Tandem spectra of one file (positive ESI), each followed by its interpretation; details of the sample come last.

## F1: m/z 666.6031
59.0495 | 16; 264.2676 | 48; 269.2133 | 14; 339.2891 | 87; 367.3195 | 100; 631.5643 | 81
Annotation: diacylglycerol; DG 18:1_20:1; C41H76O5; [M+NH4]+. Chain lengths come from the fragments; sn-positions and double-bond positions are open.
Assigned peaks: 59.0495 C3H7O+; 269.2133 C19H27N+•; 339.2891 C21H39O3+; 367.3195 C23H43O3+; 631.5643 C41H75O4+

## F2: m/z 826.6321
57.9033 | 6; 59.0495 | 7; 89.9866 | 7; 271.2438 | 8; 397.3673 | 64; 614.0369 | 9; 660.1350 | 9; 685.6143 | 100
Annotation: Level 3: PE 42:3 | C47H88NO8P | [M+H]+.
Assigned peaks: 59.0495 C3H7O+; 397.3673 C25H49O3+; 685.6143 C45H81O4+

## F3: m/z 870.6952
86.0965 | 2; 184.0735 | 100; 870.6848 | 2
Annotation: C50H97NO8P+; most likely C50H96NO8P as [M+H]+. No structure assigned. Likely class: Glycerophospholipids.
Assigned peaks: 184.0735 C5H15NO4P+

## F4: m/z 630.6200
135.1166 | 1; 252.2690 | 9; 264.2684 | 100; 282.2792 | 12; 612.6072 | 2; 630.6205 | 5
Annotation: Composition C42H80NO2+; not identified further. Likely class: Sphingolipids.
Assigned peaks: 252.2690 C17H34N+; 264.2684 C18H34N+; 282.2792 C18H36NO+; 630.6205 precursor

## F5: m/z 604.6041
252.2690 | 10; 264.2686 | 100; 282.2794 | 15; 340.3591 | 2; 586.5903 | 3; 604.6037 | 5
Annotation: Cer 18:1;O2/22:0, C40H79NO3, [M+H-H2O]+; ceramide by its class-specific fragments.
Assigned peaks: 252.2690 C17H34N+; 264.2686 C18H34N+; 282.2794 C18H36NO+; 604.6037 precursor

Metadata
Source: Homo sapiens
Mass spectrometer: Thermo Q Exactive Orbitrap
Strain: LNCaP AI
Method: positive polarity, reversed-phase C18
Material: LNCaP AI cells
Extract: butanol-methanol (1:1)
This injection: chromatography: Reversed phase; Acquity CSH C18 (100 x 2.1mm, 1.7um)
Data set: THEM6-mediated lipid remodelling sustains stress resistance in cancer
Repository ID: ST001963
